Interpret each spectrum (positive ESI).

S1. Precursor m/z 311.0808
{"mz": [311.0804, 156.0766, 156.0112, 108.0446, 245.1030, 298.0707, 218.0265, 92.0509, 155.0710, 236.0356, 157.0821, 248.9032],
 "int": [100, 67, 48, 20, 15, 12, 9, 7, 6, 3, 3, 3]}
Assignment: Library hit: Sulfadimethoxine; C12H14N4O4S; [M+H]+; COc1cc(NS(=O)(=O)c2ccc(N)cc2)nc(OC)n1. Compound class: Benzene and substituted derivatives. RT = 3.7 min.
Fragment ions: 311.0804: C12H15N4O4S+ precursor; 245.1030: C12H13N4O2+ (H2O2S lost); 156.0766: C6H10N3O2+ from *Nc1cc(OC)nc(OC)n1; 156.0112: C6H6NO2S+ from *S(=O)(=O)c1ccc(N)cc1; 155.0710: C8H11O3+; 108.0446: C6H6NO+; 92.0509: C6H6N+ from *c1ccc(N)cc1

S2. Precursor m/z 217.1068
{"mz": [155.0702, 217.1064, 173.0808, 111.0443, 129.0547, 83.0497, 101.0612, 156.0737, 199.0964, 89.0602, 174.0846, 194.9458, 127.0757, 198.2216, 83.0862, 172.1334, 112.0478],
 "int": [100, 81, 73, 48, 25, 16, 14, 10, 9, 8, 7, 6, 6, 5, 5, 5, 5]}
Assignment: Composition C10H17O5+; not identified further. Confidence 0.99. RT = 3.7 min.
Fragment ions: 217.1064: C10H17O5+ precursor; 199.0964: C10H15O4+ (H2O lost); 173.0808: C8H13O4+ (C2H4O lost); 155.0702: C8H11O3+ (C2H6O2 lost); 129.0547: C6H9O3+ (C4H8O2 lost); 127.0757: C7H11O2+ (C3H6O3 lost); 111.0443: C6H7O2+; 101.0612: C5H9O2+; 89.0602: C4H9O2+; 83.0862: C6H11+; 83.0497: C5H7O+

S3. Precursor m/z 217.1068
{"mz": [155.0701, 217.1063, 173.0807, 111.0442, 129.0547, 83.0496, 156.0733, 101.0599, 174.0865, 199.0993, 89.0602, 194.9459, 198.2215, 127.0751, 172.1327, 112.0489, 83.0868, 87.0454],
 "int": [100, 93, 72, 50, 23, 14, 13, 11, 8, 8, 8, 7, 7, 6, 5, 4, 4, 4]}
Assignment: Composition C10H17O5+; not identified further. Confidence 0.99. RT = 3.6 min.
Fragment ions: 217.1063: C10H17O5+ precursor; 199.0993: C10H15O4+ (H2O lost); 173.0807: C8H13O4+ (C2H4O lost); 155.0701: C8H11O3+ (C2H6O2 lost); 129.0547: C6H9O3+ (C4H8O2 lost); 127.0751: C7H11O2+ (C3H6O3 lost); 111.0442: C6H7O2+; 101.0599: C5H9O2+; 89.0602: C4H9O2+; 87.0454: C4H7O2+; 83.0868: C6H11+; 83.0496: C5H7O+

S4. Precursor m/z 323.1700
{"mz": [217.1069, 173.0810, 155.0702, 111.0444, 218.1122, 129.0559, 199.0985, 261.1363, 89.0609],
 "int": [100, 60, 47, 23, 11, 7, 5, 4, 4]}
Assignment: Composition C14H27O8+; not identified further. Class: Fatty Acyls. Confidence 0.98. RT = 3.5 min.
Fragment ions: 261.1363: C12H21O6+ (C2H6O2 lost); 217.1069: C10H17O5+; 173.0810: C8H13O4+; 155.0702: C8H11O3+; 129.0559: C6H9O3+; 111.0444: C6H7O2+; 89.0609: C4H9O2+

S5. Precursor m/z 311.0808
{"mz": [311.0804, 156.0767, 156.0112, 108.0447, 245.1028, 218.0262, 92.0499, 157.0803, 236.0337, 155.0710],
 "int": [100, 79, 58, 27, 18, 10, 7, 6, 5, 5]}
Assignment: Putatively Sulfadimethoxine (C12H14N4O4S, [M+H]+): COc1cc(NS(=O)(=O)c2ccc(N)cc2)nc(OC)n1 Could also be Sulfadoxine (COc1ncnc(NS(=O)(=O)c2ccc(N)cc2)c1OC). Class: Benzenoids / Benzene and substituted derivatives. RT = 3.6 min.
Fragment ions: 311.0804: C12H15N4O4S+ precursor; 245.1028: C12H13N4O2+ (H2O2S lost); 156.0767: C6H10N3O2+; 156.0112: C6H6NO2S+; 155.0710: C8H11O3+; 108.0447: C6H6NO+; 92.0499: C6H6N+

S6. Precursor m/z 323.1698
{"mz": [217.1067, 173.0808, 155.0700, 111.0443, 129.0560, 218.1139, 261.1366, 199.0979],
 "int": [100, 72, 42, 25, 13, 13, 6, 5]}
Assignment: Composition C14H27O8+; not identified further. Class: Fatty Acyls. Confidence 0.98. RT = 3.6 min.
Fragment ions: 261.1366: C12H21O6+ (C2H6O2 lost); 217.1067: C10H17O5+; 173.0808: C8H13O4+; 155.0700: C8H11O3+; 129.0560: C6H9O3+; 111.0443: C6H7O2+

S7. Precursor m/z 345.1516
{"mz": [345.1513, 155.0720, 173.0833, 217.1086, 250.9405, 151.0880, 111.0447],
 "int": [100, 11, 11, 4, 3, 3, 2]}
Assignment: Composition C14H26NaO8+; not identified further. Class: Fatty Acyls. Another ion of the same compound would help confirm this. Confidence 0.96. RT = 3.8 min.
Fragment ions: 345.1513: C14H26NaO8+ precursor; 217.1086: C10H17O5+; 173.0833: C8H13O4+; 155.0720: C8H11O3+; 111.0447: C6H7O2+

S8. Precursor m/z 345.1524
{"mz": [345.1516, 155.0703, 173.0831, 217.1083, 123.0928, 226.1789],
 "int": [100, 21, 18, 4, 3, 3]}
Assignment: Composition C14H26NaO8+; not identified further. Class: Fatty Acyls. Another ion of the same compound would help confirm this. Confidence 0.96. RT = 3.7 min.
Fragment ions: 345.1516: C14H26NaO8+ precursor; 217.1083: C10H17O5+; 173.0831: C8H13O4+; 155.0703: C8H11O3+

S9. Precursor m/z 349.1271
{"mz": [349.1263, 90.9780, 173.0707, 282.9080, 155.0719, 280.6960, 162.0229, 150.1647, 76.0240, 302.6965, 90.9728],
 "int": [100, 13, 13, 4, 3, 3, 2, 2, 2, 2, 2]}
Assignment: Unknown. RT = 3.7 min

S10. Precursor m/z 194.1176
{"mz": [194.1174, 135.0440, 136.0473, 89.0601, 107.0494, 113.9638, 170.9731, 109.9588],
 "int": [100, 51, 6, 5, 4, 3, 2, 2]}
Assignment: Composition C11H16NO2+; not identified further. Confidence 0.99. RT = 3.7 min.
Fragment ions: 194.1174: C11H16NO2+ precursor; 135.0440: C8H7O2+ (C3H9N lost); 107.0494: C7H7O+ (C4H9NO lost)

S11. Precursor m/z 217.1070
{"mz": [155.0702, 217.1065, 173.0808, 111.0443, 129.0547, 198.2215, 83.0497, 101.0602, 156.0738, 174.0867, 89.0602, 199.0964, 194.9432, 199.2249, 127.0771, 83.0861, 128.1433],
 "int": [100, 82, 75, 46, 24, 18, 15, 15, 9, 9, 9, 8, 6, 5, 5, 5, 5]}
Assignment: Composition C10H17O5+; not identified further. Confidence 0.99. RT = 3.5 min.
Fragment ions: 217.1065: C10H17O5+ precursor; 199.0964: C10H15O4+ (H2O lost); 173.0808: C8H13O4+ (C2H4O lost); 155.0702: C8H11O3+ (C2H6O2 lost); 129.0547: C6H9O3+ (C4H8O2 lost); 127.0771: C7H11O2+ (C3H6O3 lost); 111.0443: C6H7O2+; 101.0602: C5H9O2+; 89.0602: C4H9O2+; 83.0861: C6H11+; 83.0497: C5H7O+

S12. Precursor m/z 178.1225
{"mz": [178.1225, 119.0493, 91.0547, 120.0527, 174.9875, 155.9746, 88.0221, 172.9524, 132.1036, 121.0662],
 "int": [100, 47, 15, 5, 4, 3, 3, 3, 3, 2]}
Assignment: Composition C11H16NO+; not identified further. Confidence 1.00. RT = 3.8 min.
Fragment ions: 178.1225: C11H16NO+ precursor; 121.0662: C8H9O+ (C3H7N lost); 119.0493: C8H7O+ (C3H9N lost); 91.0547: C7H7+ (C4H9NO lost)

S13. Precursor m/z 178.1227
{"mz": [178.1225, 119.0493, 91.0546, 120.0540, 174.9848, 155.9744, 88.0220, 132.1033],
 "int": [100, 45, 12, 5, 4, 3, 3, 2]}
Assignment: Composition C11H16NO+; not identified further. Confidence 1.00. RT = 3.7 min.
Fragment ions: 178.1225: C11H16NO+ precursor; 119.0493: C8H7O+ (C3H9N lost); 91.0546: C7H7+ (C4H9NO lost)

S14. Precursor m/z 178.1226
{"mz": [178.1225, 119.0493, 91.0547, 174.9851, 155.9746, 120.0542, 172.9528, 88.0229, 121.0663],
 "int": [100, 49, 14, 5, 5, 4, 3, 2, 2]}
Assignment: Composition C11H16NO+; not identified further. Confidence 1.00. RT = 3.6 min.
Fragment ions: 178.1225: C11H16NO+ precursor; 121.0663: C8H9O+ (C3H7N lost); 119.0493: C8H7O+ (C3H9N lost); 91.0547: C7H7+ (C4H9NO lost)

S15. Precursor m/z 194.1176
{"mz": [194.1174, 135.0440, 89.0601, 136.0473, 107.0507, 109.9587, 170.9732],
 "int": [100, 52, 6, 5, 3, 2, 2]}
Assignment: Composition C11H16NO2+; not identified further. Confidence 0.99. RT = 3.8 min.
Fragment ions: 194.1174: C11H16NO2+ precursor; 135.0440: C8H7O2+ (C3H9N lost); 107.0507: C7H7O+ (C4H9NO lost)

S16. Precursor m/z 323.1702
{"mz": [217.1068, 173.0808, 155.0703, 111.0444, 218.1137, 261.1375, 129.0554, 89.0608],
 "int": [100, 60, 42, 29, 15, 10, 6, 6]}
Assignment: Composition C14H27O8+; not identified further. Class: Fatty Acyls. Confidence 0.98. RT = 3.7 min.
Fragment ions: 217.1068: C10H17O5+; 173.0808: C8H13O4+; 155.0703: C8H11O3+; 129.0554: C6H9O3+; 111.0444: C6H7O2+; 89.0608: C4H9O2+

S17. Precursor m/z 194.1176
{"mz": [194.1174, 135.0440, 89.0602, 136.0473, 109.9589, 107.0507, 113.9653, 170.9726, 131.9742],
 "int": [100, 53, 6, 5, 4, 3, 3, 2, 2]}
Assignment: Composition C11H16NO2+; not identified further. Confidence 0.99. RT = 3.6 min.
Fragment ions: 194.1174: C11H16NO2+ precursor; 135.0440: C8H7O2+ (C3H9N lost); 107.0507: C7H7O+ (C4H9NO lost)

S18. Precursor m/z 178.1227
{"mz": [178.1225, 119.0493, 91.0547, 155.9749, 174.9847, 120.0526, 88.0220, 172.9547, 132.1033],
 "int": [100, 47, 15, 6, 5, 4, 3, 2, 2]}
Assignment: Composition C11H16NO+; not identified further. Confidence 1.00. RT = 3.5 min.
Fragment ions: 178.1225: C11H16NO+ precursor; 119.0493: C8H7O+ (C3H9N lost); 91.0547: C7H7+ (C4H9NO lost)

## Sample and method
MS platform: Q Exactive
Study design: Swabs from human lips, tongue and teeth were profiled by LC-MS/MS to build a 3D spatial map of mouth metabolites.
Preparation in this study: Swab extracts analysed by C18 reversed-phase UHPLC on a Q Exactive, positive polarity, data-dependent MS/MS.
Method: C18 RP-UHPLC, Q Exactive, positive mode
Run type: standard
Study: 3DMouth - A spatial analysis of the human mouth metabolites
